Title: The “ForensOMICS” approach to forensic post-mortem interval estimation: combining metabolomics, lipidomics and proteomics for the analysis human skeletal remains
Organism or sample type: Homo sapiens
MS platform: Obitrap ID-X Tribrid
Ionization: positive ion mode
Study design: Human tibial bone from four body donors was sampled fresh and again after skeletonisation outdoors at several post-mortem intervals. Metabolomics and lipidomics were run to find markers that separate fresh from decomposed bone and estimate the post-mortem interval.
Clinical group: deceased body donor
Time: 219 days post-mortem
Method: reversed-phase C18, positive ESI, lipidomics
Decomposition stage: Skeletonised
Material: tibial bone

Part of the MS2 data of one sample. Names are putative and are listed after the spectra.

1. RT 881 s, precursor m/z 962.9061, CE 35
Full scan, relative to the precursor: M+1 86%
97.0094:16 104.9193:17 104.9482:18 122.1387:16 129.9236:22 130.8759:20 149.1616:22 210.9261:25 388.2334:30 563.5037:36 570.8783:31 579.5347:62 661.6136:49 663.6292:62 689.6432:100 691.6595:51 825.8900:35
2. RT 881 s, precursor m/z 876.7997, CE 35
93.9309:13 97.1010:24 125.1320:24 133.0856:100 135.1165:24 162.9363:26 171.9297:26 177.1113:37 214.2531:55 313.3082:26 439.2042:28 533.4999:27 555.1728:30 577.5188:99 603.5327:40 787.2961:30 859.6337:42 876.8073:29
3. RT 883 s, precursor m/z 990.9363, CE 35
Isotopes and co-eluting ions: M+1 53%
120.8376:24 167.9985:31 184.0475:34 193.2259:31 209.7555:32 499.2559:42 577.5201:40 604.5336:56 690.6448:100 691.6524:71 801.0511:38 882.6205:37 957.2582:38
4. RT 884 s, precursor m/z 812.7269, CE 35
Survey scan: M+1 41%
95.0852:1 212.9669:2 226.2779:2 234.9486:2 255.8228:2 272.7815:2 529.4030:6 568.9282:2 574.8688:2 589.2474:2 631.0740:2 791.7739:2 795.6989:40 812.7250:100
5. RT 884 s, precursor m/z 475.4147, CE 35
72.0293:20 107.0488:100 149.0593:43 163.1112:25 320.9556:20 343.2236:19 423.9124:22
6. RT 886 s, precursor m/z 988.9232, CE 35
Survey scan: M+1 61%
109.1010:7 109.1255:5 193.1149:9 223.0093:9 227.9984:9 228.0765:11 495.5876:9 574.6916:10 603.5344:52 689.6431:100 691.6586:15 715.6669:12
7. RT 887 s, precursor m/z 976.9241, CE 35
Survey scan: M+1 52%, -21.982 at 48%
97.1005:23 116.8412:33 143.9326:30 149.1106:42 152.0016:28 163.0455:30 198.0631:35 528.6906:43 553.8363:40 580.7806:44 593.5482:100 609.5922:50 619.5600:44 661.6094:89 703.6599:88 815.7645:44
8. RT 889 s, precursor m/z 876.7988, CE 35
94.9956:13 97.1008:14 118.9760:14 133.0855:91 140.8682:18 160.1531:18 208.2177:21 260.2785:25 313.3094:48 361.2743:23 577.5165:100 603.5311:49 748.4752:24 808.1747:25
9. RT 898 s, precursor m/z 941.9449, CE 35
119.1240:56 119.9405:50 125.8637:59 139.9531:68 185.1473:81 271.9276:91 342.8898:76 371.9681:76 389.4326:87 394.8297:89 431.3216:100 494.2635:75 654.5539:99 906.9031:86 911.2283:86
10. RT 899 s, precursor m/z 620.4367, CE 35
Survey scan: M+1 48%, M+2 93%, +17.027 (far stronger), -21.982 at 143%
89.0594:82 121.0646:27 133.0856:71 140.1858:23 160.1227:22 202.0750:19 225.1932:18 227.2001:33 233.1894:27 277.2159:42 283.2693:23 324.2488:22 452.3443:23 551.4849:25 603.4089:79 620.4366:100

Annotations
1 (962.9061): triacylglycerol; TG 58:1; C61H116O6; [M+NH4]+.
2 (876.7997): triacylglycerol; TG 52:2; C55H102O6; [M+NH4]+.
3 (990.9363): Unassigned.
4 (812.7269): Unknown.
5 (475.4147): Likely formula C31H54O3 ([M+H]+, ion C31H55O3+). Class: Fatty Acyls.
Candidates for C31H54O3 [M+H]+, with the chance of each: octadecyl 3-(3-tert-butyl-4-hydroxyphenyl)propanoate, CCCCCCCCCCCCCCCCCCOC(=O)CCc1ccc(O)c(C(C)(C)C)c1 (0.48) | something else (0.52)
6 (988.9232): Lipid: TG 60:2 (C63H118O6, [M+NH4]+).
7 (976.9241): Fragments: 703.6599 C46H87O4+, 661.6094 C43H81O4+, 593.5482 C38H73O4+, 97.1005 C7H13+. Lipid: TG 59:1 (C62H118O6, [M+NH4]+).
8 (876.7988): Composition C55H106NO6+; not identified further. Class: Glycerolipids.
9 (941.9449): Unassigned.
10 (620.4367): Fragments: 603.4089 C32H59O10+, 277.2159 C18H29O2+, 233.1894 C16H25O+, 227.2001 C14H27O2+, 121.0646 C8H9O+, 89.0594 C4H9O2+. Likely formula C32H58O10 ([M+NH4]+, ion C32H62NO10+).
Candidates for C32H58O10 [M+NH4]+, with the chance of each: Igepal CA, CC(C)(C)CC(C)(C)c1ccc(OCCOCCOCCOCCOCCOCCOCCOCCOCCO)cc1 (0.29) | CCCCCCCCc1ccc(OCCOCCOCCOCCOCCOCCOCCOCCOCCO)cc1 (0.17) | CCCCCCCCc1ccccc1OCCOCCOCCOCCOCCOCCOCCOCCOCCO (0.03) | something else (0.51)
